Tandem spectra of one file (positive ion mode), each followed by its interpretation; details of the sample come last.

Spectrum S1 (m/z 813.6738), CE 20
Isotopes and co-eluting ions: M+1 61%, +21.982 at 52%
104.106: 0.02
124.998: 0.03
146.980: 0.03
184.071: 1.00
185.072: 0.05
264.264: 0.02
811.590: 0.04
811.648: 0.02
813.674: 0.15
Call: Lipid SM 42:2;O2 (C47H93N2O6P, [M+H]+); chains and positions are not fixed. (p = 0.91). It comes off at 17.7 min.
Peaks: 184.071 C5H15NO4P+; 813.674 precursor

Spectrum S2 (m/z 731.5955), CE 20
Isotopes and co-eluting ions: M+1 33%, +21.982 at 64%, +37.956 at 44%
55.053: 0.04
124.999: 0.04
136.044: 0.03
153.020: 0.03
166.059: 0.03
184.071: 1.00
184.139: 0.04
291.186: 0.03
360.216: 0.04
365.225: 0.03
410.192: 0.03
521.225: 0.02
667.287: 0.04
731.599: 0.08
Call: Ion formula C41H84N2O6P+; adduct and structure open. (p = 0.97). It comes off at 17.7 min.
Peaks: 184.071 C5H15NO4P+; 731.599 precursor

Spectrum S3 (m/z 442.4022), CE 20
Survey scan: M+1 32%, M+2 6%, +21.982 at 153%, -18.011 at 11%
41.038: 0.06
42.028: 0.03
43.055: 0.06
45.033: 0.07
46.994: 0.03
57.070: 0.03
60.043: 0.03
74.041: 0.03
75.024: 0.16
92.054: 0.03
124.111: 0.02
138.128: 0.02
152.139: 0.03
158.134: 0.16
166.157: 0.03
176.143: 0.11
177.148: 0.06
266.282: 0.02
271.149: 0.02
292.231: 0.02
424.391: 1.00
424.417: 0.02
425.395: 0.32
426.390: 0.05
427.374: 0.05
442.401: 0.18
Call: The ion is best explained as C30H52NO+. It comes off at 17.9 min.
Peaks: 41.038 C3H5+; 43.055 C3H7+; 45.033 C2H5O+; 176.143 C12H18N+; 424.391 C30H50N+ loss of H2O; 442.401 precursor

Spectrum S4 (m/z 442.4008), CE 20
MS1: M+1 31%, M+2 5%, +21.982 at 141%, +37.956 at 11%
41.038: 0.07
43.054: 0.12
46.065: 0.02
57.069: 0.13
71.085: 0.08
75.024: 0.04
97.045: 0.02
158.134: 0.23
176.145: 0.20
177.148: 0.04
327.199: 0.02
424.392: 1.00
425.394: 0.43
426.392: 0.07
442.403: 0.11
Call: Level 4: C30H52NO+. It comes off at 18.4 min.
Peaks: 41.038 C3H5+; 43.054 C3H7+; 57.069 C4H9+; 71.085 C5H11+; 424.392 C30H50N+ loss of H2O; 442.403 precursor

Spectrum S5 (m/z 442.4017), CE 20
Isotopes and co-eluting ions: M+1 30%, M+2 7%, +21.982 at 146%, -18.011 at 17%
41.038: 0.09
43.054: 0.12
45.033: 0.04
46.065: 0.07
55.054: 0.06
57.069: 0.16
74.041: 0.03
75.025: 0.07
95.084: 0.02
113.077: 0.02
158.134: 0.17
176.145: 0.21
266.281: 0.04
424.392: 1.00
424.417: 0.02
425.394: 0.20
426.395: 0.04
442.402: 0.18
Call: Level 4: C30H52NO+. It comes off at 18.4 min.
Peaks: 41.038 C3H5+; 43.054 C3H7+; 45.033 C2H5O+; 46.065 C2H8N+; 55.054 C4H7+; 57.069 C4H9+; 176.145 C12H18N+; 266.281 C18H36N+; 424.392 C30H50N+ loss of H2O; 442.402 precursor

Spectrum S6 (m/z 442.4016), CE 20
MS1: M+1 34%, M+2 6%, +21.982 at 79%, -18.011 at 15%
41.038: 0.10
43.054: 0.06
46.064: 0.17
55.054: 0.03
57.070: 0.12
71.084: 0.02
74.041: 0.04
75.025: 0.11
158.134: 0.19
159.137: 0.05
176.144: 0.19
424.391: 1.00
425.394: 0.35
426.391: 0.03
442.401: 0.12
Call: Best formula C30H51NO as [M+H]+; not identified further. It comes off at 18.6 min.
Peaks: 41.038 C3H5+; 43.054 C3H7+; 46.064 C2H8N+; 57.070 C4H9+; 176.144 C12H18N+; 424.391 C30H50N+ loss of H2O; 442.401 precursor

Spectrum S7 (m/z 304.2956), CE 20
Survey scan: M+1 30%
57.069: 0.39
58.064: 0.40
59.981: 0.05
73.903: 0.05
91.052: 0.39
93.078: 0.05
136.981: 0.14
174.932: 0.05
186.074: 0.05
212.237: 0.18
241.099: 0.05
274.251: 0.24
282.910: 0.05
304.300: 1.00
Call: Ion formula C21H38N+; adduct and structure open. Class: Benzene and substituted derivatives. (p = 0.95). It comes off at 18.6 min.
Peaks: 57.069 C4H9+; 58.064 C3H8N+; 91.052 C7H7+; 212.237 C14H30N+ loss of C7H8; 274.251 C19H32N+ loss of C2H6; 304.300 precursor

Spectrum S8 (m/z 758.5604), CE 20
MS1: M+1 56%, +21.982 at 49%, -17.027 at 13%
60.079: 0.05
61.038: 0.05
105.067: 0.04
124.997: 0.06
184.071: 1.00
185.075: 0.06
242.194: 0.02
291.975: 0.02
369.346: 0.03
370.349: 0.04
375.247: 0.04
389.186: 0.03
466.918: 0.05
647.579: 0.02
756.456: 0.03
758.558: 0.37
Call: Level 3: PC 34:2 | C42H80NO8P | [M+H]+. It comes off at 18.7 min.
Peaks: 60.079 C3H10N+; 184.071 C5H15NO4P+; 758.558 precursor

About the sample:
Organism: Homo sapiens
Instrument: Bruker TIMS tof MS
Material: urine
Extract: FASP filtrate
Sample: factor: Metabolite peak Area; chromatography: Reversed phase; Bruker Intensity Solo 1.8 C18-2 (2.1 × 100 mm 1.8 μm 90 Å); sample source: Urine
Title: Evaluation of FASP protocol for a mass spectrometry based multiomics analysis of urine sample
